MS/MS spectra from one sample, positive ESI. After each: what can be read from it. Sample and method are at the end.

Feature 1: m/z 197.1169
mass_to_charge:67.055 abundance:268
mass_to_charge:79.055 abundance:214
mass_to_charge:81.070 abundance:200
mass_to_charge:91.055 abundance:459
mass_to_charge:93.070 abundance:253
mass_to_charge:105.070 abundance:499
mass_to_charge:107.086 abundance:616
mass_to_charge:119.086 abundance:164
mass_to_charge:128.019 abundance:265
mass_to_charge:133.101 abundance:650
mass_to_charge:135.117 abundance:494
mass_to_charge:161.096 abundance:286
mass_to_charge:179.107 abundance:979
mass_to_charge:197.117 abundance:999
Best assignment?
Tentative: Loliolide (C11H16O3, [M+H]+), CC1(C)CC(O)CC2(C)OC(=O)C=C12, or a close isomer. Retention time: 2.6 min.
Fragment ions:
- 197.117 C11H17O3+ (precursor)
- 179.107 C11H15O2+
- 161.096 C11H13O+
- 135.117 C10H15+
- 133.101 C10H13+
- 119.086 C9H11+
- 107.086 C8H11+
- 105.070 C8H9+
- 93.070 C7H9+
- 91.055 C7H7+
- 81.070 C6H9+
- 79.055 C6H7+

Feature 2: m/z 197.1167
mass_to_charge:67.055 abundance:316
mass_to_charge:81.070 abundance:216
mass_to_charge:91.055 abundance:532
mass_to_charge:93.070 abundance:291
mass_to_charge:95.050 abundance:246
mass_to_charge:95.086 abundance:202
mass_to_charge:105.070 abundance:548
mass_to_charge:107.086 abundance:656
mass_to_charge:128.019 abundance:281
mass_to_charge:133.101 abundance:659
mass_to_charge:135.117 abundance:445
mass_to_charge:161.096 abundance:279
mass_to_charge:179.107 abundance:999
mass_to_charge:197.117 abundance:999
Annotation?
Formula C11H16O3, ion [M+H]+. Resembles Loliolide (CC1(C)CC(O)CC2(C)OC(=O)C=C12) but not peak for peak; possibly an isomer. Retention time: 2.4 min.
Fragment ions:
- 197.117 C11H17O3+ (precursor)
- 179.107 C11H15O2+
- 161.096 C11H13O+
- 135.117 C10H15+
- 133.101 C10H13+
- 107.086 C8H11+
- 105.070 C8H9+
- 95.086 C7H11+
- 95.050 C6H7O+
- 93.070 C7H9+
- 91.055 C7H7+
- 81.070 C6H9+

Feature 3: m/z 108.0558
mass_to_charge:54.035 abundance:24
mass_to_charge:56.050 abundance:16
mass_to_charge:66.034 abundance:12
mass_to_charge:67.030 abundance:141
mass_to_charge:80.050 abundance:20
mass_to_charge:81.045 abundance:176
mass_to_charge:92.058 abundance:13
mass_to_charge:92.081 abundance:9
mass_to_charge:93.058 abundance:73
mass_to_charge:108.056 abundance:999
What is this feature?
Ion formula C5H6N3+; adduct and structure open. Confidence 0.98. Retention time: 2.4 min.
Fragment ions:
- 108.056 C5H6N3+ (precursor)
- 81.045 C4H5N2+
- 67.030 C3H3N2+
- 66.034 C4H4N+
- 54.035 C3H4N+

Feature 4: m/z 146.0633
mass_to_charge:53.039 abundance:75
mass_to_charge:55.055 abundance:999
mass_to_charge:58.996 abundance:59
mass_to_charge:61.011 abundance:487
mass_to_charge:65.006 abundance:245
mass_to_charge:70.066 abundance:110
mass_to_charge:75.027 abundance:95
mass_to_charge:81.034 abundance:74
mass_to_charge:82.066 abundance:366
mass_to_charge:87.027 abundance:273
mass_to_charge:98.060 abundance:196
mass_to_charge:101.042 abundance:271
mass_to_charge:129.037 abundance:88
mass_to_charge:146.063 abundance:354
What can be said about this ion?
Ion formula C6H12NOS+; adduct and structure open. Confidence 1.00. Retention time: 2.3 min.
Fragment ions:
- 146.063 C6H12NOS+ (precursor)
- 129.037 C6H9OS+
- 101.042 C5H9S+
- 98.060 C5H8NO+
- 87.027 C4H7S+
- 82.066 C5H8N+
- 81.034 C5H5O+
- 75.027 C3H7S+
- 70.066 C4H8N+
- 65.006 CH5OS+
- 61.011 C2H5S+
- 58.996 C2H3S+
- 55.055 C4H7+
- 53.039 C4H5+

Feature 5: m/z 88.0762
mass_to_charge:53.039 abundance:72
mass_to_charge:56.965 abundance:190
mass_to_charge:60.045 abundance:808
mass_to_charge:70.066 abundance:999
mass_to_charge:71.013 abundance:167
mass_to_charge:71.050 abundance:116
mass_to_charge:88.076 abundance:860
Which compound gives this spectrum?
Ion C4H10NO+, likely [M+H]+ of C4H9NO; structure open. Confidence 0.91. Retention time: 2.3 min.
Fragment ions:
- 88.076 C4H10NO+ (precursor)
- 71.050 C4H7O+
- 70.066 C4H8N+
- 60.045 C2H6NO+
- 53.039 C4H5+
Candidates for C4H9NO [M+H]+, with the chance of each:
- N-ethylacetamide, CCNC(C)=O, p=0.41
- 3-methylazetidin-2-ol, CC1CNC1O, p=0.06
- 1-methylazetidin-2-ol, CN1CCC1O, p=0.06
- 2-methylazetidin-2-ol, CC1(O)CCN1, p=0.04
- not listed, p=0.43

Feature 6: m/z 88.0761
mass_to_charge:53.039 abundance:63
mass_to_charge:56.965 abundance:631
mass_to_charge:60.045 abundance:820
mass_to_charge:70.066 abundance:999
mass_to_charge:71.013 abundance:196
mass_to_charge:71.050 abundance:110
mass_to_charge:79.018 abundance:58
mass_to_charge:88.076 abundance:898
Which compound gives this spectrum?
Ion C4H10NO+, likely [M+H]+ of C4H9NO; structure open. Confidence 0.91. Retention time: 2.7 min.
Fragment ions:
- 88.076 C4H10NO+ (precursor)
- 71.050 C4H7O+
- 70.066 C4H8N+
- 60.045 C2H6NO+
- 53.039 C4H5+
Candidates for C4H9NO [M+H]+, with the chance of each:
- N-ethylacetamide, CCNC(C)=O, p=0.41
- 3-methylazetidin-2-ol, CC1CNC1O, p=0.06
- 1-methylazetidin-2-ol, CN1CCC1O, p=0.06
- 2-methylazetidin-2-ol, CC1(O)CCN1, p=0.04
- not listed, p=0.43

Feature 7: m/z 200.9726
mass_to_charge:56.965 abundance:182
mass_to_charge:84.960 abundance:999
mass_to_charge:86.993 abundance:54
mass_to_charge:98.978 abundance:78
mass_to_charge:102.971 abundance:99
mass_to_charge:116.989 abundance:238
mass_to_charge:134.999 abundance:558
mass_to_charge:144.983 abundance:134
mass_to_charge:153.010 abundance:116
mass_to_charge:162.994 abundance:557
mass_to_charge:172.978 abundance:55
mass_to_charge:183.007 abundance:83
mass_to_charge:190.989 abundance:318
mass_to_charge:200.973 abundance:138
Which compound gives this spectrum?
No annotation. Retention time: 3.0 min.

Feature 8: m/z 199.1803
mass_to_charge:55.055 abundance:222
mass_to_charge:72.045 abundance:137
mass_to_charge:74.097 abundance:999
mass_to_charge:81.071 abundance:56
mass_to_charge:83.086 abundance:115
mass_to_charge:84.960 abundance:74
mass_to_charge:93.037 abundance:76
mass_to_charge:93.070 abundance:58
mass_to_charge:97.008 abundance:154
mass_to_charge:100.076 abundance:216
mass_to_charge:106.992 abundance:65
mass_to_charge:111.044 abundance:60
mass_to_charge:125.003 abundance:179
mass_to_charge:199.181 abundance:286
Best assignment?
Ion C11H23N2O+, likely [M+H]+ of C11H22N2O; structure open. Confidence 0.95. Retention time: 2.4 min.
Fragment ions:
- 199.181 C11H23N2O+ (precursor)
- 100.076 C5H10NO+
- 93.070 C7H9+
- 83.086 C6H11+
- 81.071 C6H9+
- 74.097 C4H12N+
- 72.045 C3H6NO+
- 55.055 C4H7+
Candidates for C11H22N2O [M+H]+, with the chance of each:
- 3-cyclohexyl-1,1-diethylurea, CCN(CC)C(=O)NC1CCCCC1, p=0.25
- 3-(cyclopentylmethyl)-1,1-diethylurea, CCN(CC)C(=O)NCC1CCCC1, p=0.04
- not listed, p=0.71

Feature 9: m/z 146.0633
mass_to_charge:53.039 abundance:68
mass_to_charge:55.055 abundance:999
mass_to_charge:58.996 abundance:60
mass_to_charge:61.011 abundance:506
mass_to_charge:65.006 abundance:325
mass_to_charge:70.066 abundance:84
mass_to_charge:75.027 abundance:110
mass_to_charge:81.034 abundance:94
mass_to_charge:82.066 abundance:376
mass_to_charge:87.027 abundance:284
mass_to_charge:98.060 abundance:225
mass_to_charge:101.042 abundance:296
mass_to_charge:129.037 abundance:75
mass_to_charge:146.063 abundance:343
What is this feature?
Ion formula C6H12NOS+; adduct and structure open. Confidence 1.00. Retention time: 2.6 min.
Fragment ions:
- 146.063 C6H12NOS+ (precursor)
- 129.037 C6H9OS+
- 101.042 C5H9S+
- 98.060 C5H8NO+
- 87.027 C4H7S+
- 82.066 C5H8N+
- 81.034 C5H5O+
- 75.027 C3H7S+
- 70.066 C4H8N+
- 65.006 CH5OS+
- 61.011 C2H5S+
- 58.996 C2H3S+
- 55.055 C4H7+
- 53.039 C4H5+

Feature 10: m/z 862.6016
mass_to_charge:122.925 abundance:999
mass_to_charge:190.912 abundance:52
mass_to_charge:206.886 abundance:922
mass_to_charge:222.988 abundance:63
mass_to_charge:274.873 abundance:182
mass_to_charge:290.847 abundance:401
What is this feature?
No annotation. Retention time: 3.2 min.

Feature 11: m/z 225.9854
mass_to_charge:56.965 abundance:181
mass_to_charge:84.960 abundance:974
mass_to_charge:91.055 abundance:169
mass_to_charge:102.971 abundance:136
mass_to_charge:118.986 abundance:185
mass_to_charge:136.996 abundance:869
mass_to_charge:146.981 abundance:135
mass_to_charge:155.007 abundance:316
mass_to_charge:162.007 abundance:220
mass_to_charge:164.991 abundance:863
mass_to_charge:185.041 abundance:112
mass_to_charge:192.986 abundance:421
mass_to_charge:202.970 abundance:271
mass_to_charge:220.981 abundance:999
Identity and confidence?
Not annotated. Retention time: 2.9 min.

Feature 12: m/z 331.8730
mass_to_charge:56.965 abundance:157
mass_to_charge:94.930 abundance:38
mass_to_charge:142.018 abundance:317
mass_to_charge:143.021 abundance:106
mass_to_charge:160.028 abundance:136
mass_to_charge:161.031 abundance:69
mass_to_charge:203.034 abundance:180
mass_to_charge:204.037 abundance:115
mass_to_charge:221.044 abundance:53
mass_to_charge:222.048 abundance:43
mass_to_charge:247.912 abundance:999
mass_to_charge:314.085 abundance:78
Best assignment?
No annotation. Retention time: 3.2 min.

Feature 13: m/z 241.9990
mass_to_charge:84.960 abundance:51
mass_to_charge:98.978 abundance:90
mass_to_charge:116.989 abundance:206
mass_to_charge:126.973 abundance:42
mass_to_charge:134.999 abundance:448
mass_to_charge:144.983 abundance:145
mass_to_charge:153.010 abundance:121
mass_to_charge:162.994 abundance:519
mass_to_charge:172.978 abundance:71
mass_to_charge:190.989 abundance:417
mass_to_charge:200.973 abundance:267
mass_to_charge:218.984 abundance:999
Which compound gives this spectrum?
Not annotated. Retention time: 2.7 min.

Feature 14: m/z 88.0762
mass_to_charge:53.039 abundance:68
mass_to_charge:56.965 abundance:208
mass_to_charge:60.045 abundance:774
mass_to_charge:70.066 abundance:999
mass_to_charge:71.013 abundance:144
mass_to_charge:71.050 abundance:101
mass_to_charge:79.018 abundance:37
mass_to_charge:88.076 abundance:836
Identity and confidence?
Ion C4H10NO+, likely [M+H]+ of C4H9NO; structure open. Confidence 0.91. Retention time: 2.5 min.
Fragment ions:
- 88.076 C4H10NO+ (precursor)
- 71.050 C4H7O+
- 70.066 C4H8N+
- 60.045 C2H6NO+
- 53.039 C4H5+
Candidates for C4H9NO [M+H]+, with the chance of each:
- N-ethylacetamide, CCNC(C)=O, p=0.41
- 3-methylazetidin-2-ol, CC1CNC1O, p=0.06
- 1-methylazetidin-2-ol, CN1CCC1O, p=0.06
- 2-methylazetidin-2-ol, CC1(O)CCN1, p=0.04
- not listed, p=0.43

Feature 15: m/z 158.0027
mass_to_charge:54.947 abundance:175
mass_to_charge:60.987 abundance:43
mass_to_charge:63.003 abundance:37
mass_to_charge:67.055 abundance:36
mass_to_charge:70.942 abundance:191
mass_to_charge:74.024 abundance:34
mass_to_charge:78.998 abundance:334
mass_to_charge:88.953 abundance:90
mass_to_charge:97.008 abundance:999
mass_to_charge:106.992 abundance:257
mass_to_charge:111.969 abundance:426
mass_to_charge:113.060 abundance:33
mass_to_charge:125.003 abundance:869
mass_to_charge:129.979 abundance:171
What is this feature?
No confident match or formula. Retention time: 2.5 min.

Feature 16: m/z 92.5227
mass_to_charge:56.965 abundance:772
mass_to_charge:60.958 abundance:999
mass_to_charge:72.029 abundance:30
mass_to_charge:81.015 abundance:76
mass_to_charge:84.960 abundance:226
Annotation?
Unassigned. Retention time: 3.0 min.

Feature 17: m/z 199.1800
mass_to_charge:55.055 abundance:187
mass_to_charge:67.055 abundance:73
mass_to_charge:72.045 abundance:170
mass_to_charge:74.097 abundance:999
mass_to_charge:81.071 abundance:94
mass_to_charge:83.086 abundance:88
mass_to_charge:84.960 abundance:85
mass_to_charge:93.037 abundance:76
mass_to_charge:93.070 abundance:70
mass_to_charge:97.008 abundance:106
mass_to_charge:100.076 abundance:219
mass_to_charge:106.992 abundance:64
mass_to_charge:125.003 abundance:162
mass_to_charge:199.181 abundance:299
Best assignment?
Ion C11H23N2O+, likely [M+H]+ of C11H22N2O; structure open. Confidence 0.97. Retention time: 2.6 min.
Fragment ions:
- 199.181 C11H23N2O+ (precursor)
- 100.076 C5H10NO+
- 93.070 C7H9+
- 83.086 C6H11+
- 81.071 C6H9+
- 74.097 C4H12N+
- 72.045 C3H6NO+
- 67.055 C5H7+
- 55.055 C4H7+
Candidates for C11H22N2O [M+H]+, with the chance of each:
- 3-cyclohexyl-1,1-diethylurea, CCN(CC)C(=O)NC1CCCCC1, p=0.22
- 3-(cyclopentylmethyl)-1,1-diethylurea, CCN(CC)C(=O)NCC1CCCC1, p=0.04
- not listed, p=0.74

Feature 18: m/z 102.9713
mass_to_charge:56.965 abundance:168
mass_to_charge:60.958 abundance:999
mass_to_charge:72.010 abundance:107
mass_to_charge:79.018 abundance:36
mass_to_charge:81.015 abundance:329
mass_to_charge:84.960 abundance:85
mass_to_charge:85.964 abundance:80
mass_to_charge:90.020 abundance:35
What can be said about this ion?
No confident match or formula. Retention time: 3.0 min.

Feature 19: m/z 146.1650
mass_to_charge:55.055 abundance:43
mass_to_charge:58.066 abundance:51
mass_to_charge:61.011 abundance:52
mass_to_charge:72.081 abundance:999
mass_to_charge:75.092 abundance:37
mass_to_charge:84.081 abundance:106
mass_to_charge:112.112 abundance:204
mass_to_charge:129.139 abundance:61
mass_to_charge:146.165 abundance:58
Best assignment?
C7H19N3, seen as [M+H]+. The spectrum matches spermidine, NCCCCNCCCN (MSI level 2). Retention time: 3.1 min.
Fragment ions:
- 146.165 C7H20N3+ (precursor)
- 129.139 C7H17N2+
- 75.092 C3H11N2+
- 72.081 C4H10N+
- 58.066 C3H8N+
- 55.055 C4H7+

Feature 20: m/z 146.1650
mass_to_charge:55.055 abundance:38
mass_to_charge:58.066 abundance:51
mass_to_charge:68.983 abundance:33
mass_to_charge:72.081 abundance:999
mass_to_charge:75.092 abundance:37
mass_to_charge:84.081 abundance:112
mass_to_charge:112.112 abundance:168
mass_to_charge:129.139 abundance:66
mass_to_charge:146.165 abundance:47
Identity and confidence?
Putatively spermidine (C7H19N3, [M+H]+): NCCCCNCCCN. Retention time: 2.8 min.
Fragment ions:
- 146.165 C7H20N3+ (precursor)
- 129.139 C7H17N2+
- 75.092 C3H11N2+
- 72.081 C4H10N+
- 58.066 C3H8N+
- 55.055 C4H7+

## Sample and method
Organism or sample type: Arabidopsis thaliana
MS platform: Q Exactive
Material: leaves
Treatment: wounding
Method: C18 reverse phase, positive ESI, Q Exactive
Genotype: sulfotransferase 2a mutant
Time: 3 h after wounding
Setting: ambient light
Extract: methanol-water (1:1)
Project: Athaliana WT mutant 0-6h positive mode
